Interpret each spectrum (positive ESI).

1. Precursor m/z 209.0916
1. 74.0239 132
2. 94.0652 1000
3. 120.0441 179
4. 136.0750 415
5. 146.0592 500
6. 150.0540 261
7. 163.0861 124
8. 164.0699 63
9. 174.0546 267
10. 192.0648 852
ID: [M+H]+, C10H12N2O3, Nc1ccccc1C(=O)CC(N)C(=O)O, Kynurenine [level 2]. Elutes at 2.9 min.
Assigned peaks: 192.0648 C10H10NO3+ loss of NH3 | 174.0546 C10H8NO2+ loss of H2O + NH3 | 164.0699 C9H10NO2+ loss of CH3NO | 163.0861 C9H11N2O+ loss of CH2O2 | 150.0540 C8H8NO2+ loss of C2H5NO | 146.0592 C9H8NO+ loss of CH5NO2 | 136.0750 C8H10NO+ loss of C2H3NO2 | 120.0441 C7H6NO+ loss of C3H7NO2 | 94.0652 C6H8N+ | 74.0239 C2H4NO2+

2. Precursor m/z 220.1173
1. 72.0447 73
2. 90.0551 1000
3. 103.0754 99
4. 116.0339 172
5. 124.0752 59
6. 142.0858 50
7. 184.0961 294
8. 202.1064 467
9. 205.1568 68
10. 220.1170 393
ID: Neutral formula C9H17NO5 ([M+H]+); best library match pantothenic acid, SMILES CC(C)(CO)C(O)C(=O)NCCC(=O)O. Elutes at 3.5 min.
Assigned peaks: 220.1170 C9H18NO5+ precursor | 202.1064 C9H16NO4+ loss of H2O | 184.0961 C9H14NO3+ loss of 2 H2O | 142.0858 C7H12NO2+ loss of C2H6O3 | 124.0752 C7H10NO+ loss of C2H8O4 | 116.0339 C4H6NO3+ | 103.0754 C5H11O2+ | 90.0551 C3H8NO2+ | 72.0447 C3H6NO+

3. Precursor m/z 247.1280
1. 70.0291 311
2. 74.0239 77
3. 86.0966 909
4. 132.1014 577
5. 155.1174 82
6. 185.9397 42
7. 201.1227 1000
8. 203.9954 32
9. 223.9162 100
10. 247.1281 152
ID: Likely formula C10H18N2O5 ([M+H]+, ion C10H19N2O5+). Confidence 0.99. Elutes at 5.7 min.
Assigned peaks: 247.1281 C10H19N2O5+ precursor | 201.1227 C9H17N2O3+ loss of CH2O2 | 155.1174 C8H15N2O+ loss of C2H4O4 | 132.1014 C6H14NO2+ | 86.0966 C5H12N+ | 74.0239 C2H4NO2+ | 70.0291 C3H4NO+
Ranked candidates for C10H18N2O5 [M+H]+: beta-Aspartylleucine, CC(C)CC(NC(=O)CC(N)C(=O)O)C(=O)O (0.25) | Asp-Ile, CCC(C)C(NC(=O)C(N)CC(=O)O)C(=O)O (0.03) | none of these (0.72)

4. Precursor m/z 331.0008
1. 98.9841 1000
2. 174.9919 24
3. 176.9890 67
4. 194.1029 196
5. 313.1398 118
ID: No annotation. Elutes at 5.9 min.

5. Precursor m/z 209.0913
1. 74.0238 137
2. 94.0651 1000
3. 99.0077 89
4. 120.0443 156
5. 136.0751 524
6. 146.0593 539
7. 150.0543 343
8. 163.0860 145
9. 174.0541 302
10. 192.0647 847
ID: Level 2: Kynurenine | C10H12N2O3 | [M+H]+ | Nc1ccccc1C(=O)CC(N)C(=O)O. Elutes at 7.5 min.
Assigned peaks: 192.0647 C10H10NO3+ loss of NH3 | 174.0541 C10H8NO2+ loss of H2O + NH3 | 163.0860 C9H11N2O+ loss of CH2O2 | 150.0543 C8H8NO2+ loss of C2H5NO | 146.0593 C9H8NO+ loss of CH5NO2 | 136.0751 C8H10NO+ loss of C2H3NO2 | 120.0443 C7H6NO+ loss of C3H7NO2 | 99.0077 C4H3O3+ | 94.0651 C6H8N+ | 74.0238 C2H4NO2+

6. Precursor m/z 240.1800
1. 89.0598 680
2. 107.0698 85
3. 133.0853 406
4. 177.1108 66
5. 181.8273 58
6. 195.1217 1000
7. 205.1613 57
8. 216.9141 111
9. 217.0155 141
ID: Likely formula C10H22O5 ([M+NH4]+, ion C10H26NO5+). Confidence 0.94. Elutes at 8.5 min.
Assigned peaks: 195.1217 C8H19O5+ loss of C2H7N | 107.0698 C4H11O3+ | 89.0598 C4H9O2+
Ranked candidates for C10H22O5 [M+NH4]+: 3,6,9,12-Tetraoxatetradecan-1-ol, CCOCCOCCOCCOCCO (0.58) | none of these (0.42)

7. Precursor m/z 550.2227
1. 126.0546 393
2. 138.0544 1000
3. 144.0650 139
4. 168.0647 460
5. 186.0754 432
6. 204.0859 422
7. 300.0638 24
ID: The ion is C22H36N3O13+. Likely class: Organooxygen compounds. Confidence 1.00. Elutes at 8.5 min.
Assigned peaks: 204.0859 C8H14NO5+ | 186.0754 C8H12NO4+ | 168.0647 C8H10NO3+ | 144.0650 C6H10NO3+ | 138.0544 C7H8NO2+ | 126.0546 C6H8NO2+
Ranked candidates: (NAG)(NAM)-A, CC(=O)NC1C(OC2C(CO)OC(O)C(NC(C)=O)C2OC(C)C(=O)NC(C)C(=O)O)OC(CO)C(O)C1O as [M+H-H2O]+ (0.30) | (NAG)(anNAM)-A, CC(=O)NC1C(OC2C3COC(O3)C(NC(C)=O)C2OC(C)C(=O)NC(C)C(=O)O)OC(CO)C(O)C1O as [M+H]+ (0.10) | none of these (0.60)

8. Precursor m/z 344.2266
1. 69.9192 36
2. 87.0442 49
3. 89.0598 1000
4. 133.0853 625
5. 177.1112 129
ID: [M+NH4]+ of C14H30O8: heptaethylene glycol, OCCOCCOCCOCCOCCOCCOCCO. Likely class: Organooxygen compounds. Confidence 0.94. Elutes at 9.0 min.
Assigned peaks: 177.1112 C8H17O4+ | 133.0853 C6H13O3+ | 89.0598 C4H9O2+ | 87.0442 C4H7O2+
Ranked candidates for C14H30O8 [M+NH4]+: heptaethylene glycol, OCCOCCOCCOCCOCCOCCOCCO (0.94) | none of these (0.06)

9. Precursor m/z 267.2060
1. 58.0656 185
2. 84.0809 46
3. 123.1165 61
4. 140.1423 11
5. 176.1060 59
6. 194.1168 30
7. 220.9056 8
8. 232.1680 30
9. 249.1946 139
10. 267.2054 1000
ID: Best ion formula, uncertain: C15H27N2O2+. Confidence 0.74. Elutes at 9.0 min.
Assigned peaks: 267.2054 C15H27N2O2+ precursor | 249.1946 C15H25N2O+ loss of H2O | 194.1168 C11H16NO2+ loss of C4H11N | 140.1423 C9H18N+ | 123.1165 C9H15+ | 84.0809 C5H10N+ | 58.0656 C3H8N+

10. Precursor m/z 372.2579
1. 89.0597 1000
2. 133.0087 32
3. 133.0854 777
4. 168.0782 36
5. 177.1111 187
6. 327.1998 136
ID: Likely formula C16H34O8 ([M+NH4]+, ion C16H38NO8+). Confidence 0.98. Elutes at 9.0 min.
Assigned peaks: 327.1998 C14H31O8+ loss of C2H7N | 177.1111 C8H17O4+ | 133.0854 C6H13O3+ | 89.0597 C4H9O2+
Ranked candidates for C16H34O8 [M+NH4]+: CCOCCOCCOCCOCCOCCOCCOCCO (0.30) | none of these (0.70)

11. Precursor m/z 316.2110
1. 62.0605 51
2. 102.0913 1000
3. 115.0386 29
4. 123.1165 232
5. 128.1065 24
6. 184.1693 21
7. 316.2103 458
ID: Likely formula C16H29NO5 ([M+H]+, ion C16H30NO5+). Likely class: Fatty Acyls. Confidence 0.90. Elutes at 9.3 min.
Assigned peaks: 316.2103 C16H30NO5+ precursor | 123.1165 C9H15+ | 102.0913 C5H12NO+ | 62.0605 C2H8NO+
Ranked candidates for C16H29NO5 [M+H]+: COC(=O)CCC(=O)OCCN1C(C)(C)CC(O)CC1(C)C (0.11) | CC1(C)CC(OC(=O)CCCC(=O)O)CC(C)(C)N1CCO (in silico) (0.03) | COC(=O)CCC(=O)OC1CC(C)(C)N(CCO)C(C)(C)C1 (in silico) (0.03) | none of these (0.83)

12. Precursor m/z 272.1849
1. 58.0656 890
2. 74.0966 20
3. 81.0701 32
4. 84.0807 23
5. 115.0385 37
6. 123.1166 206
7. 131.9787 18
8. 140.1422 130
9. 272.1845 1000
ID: Likely formula C14H25NO4 ([M+H]+, ion C14H26NO4+). Confidence 0.98. Elutes at 9.4 min.
Assigned peaks: 272.1845 C14H26NO4+ precursor | 140.1422 C9H18N+ | 123.1166 C9H15+ | 115.0385 C5H7O3+ | 58.0656 C3H8N+
Ranked candidates for C14H25NO4 [M+H]+: COC(=O)CCC(=O)OC1CC(C)(C)NC(C)(C)C1 (0.25) | CC1(C)CC(OC(=O)CCCC(=O)O)CC(C)(C)N1 (0.23) | CC(CC(=O)OC1CC(C)(C)NC(C)(C)C1)C(=O)O (0.04) | none of these (0.48)

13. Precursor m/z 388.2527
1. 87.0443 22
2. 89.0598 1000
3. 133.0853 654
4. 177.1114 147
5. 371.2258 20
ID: [M+NH4]+ of C16H34O9: Octaethylene glycol, OCCOCCOCCOCCOCCOCCOCCOCCO. Confidence 0.91. Elutes at 9.5 min.
Assigned peaks: 177.1114 C8H17O4+ | 133.0853 C6H13O3+ | 89.0598 C4H9O2+
Ranked candidates for C16H34O9 [M+NH4]+: Octaethylene glycol, OCCOCCOCCOCCOCCOCCOCCOCCO (0.91) | none of these (0.09)

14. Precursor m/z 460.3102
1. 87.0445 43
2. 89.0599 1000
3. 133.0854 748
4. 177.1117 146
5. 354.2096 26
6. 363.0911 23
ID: Likely formula C20H42O10 ([M+NH4]+, ion C20H46NO10+). Confidence 0.98. Elutes at 9.6 min.
Assigned peaks: 177.1117 C8H17O4+ | 133.0854 C6H13O3+ | 89.0599 C4H9O2+ | 87.0445 C4H7O2+
Ranked candidates for C20H42O10 [M+NH4]+: OCCOCCOCCOCCOCCCCOCCOCCOCCOCCO (0.48) | PEG-10EO, CCOCCOCCOCCOCCOCCOCCOCCOCCOCCO (0.08) | none of these (0.44)

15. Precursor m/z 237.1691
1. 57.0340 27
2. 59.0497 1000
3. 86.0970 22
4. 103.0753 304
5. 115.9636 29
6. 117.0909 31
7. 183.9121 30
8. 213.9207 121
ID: Likely formula C11H24O5 ([M+H]+, ion C11H25O5+). Confidence 0.98. Elutes at 9.9 min.
Assigned peaks: 103.0753 C5H11O2+ | 59.0497 C3H7O+

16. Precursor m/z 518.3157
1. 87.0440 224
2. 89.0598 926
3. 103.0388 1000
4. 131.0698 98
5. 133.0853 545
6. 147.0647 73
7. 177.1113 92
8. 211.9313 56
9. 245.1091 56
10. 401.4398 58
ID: Likely formula C22H44O12 ([M+NH4]+, ion C22H48NO12+). Likely class: Carboxylic acids and derivatives. Confidence 0.91. Elutes at 10.1 min.
Assigned peaks: 177.1113 C8H17O4+ | 147.0647 C6H11O4+ | 133.0853 C6H13O3+ | 131.0698 C6H11O3+ | 103.0388 C4H7O3+ | 89.0598 C4H9O2+ | 87.0440 C4H7O2+
Ranked candidates for C22H44O12 [M+NH4]+: CCOC(=O)COCCOCCOCCOCCOCCOCCOCCOCCOCCO (in silico) (0.20) | COC(=O)CCOCCOCCOCCOCCOCCOCCOCCOCCOCCO (0.03) | none of these (0.77)

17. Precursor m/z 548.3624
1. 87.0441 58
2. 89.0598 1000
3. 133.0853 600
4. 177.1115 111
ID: Likely formula C24H50O12 ([M+NH4]+, ion C24H54NO12+). Confidence 0.95. Elutes at 10.1 min.
Assigned peaks: 177.1115 C8H17O4+ | 133.0853 C6H13O3+ | 89.0598 C4H9O2+ | 87.0441 C4H7O2+
Ranked candidates for C24H50O12 [M+NH4]+: CCOCCOCCOCCOCCOCCOCCOCCOCCOCCOCCOCCO (in silico) (0.13) | none of these (0.87)

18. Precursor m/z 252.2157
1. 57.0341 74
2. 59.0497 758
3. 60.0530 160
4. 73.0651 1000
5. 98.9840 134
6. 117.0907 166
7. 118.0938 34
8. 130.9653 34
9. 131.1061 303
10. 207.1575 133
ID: Likely formula C12H26O4 ([M+NH4]+, ion C12H30NO4+). Likely class: Organooxygen compounds. Confidence 0.92. Elutes at 10.4 min.
Assigned peaks: 131.1061 C7H15O2+ | 117.0907 C6H13O2+ | 73.0651 C4H9O+ | 59.0497 C3H7O+ | 57.0341 C3H5O+

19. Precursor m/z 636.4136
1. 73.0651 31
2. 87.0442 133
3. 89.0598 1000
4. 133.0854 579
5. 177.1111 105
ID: Likely formula C28H58O14 ([M+NH4]+, ion C28H62NO14+). Confidence 0.94. Elutes at 10.5 min.
Assigned peaks: 177.1111 C8H17O4+ | 133.0854 C6H13O3+ | 89.0598 C4H9O2+ | 87.0442 C4H7O2+
Ranked candidates for C28H58O14 [M+NH4]+: CCOCCOCCOCCOCCOCCOCCOCCOCCOCCOCCOCCOCCOCCO (0.19) | OCCOCCOCCOCCOCCOCCOCCCCOCCOCCOCCOCCOCCOCCO (in silico) (0.13) | none of these (0.68)

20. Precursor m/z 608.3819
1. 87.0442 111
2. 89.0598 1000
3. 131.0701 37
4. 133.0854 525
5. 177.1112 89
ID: [M+NH4]+ of C26H54O14: HO-PEG13-OH, OCCOCCOCCOCCOCCOCCOCCOCCOCCOCCOCCOCCOCCO. Confidence 0.97. Elutes at 10.5 min.
Assigned peaks: 177.1112 C8H17O4+ | 133.0854 C6H13O3+ | 89.0598 C4H9O2+ | 87.0442 C4H7O2+
Ranked candidates for C26H54O14 [M+NH4]+: HO-PEG13-OH, OCCOCCOCCOCCOCCOCCOCCOCCOCCOCCOCCOCCOCCO (0.97) | none of these (0.03)

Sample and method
Sample origin: Erythrobacter aquimaris
Instrument: Q Exactive Plus
Preparation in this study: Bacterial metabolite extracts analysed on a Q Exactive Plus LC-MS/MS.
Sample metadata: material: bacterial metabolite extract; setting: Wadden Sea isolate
Data set: microbeMASST submission MPI Bremen
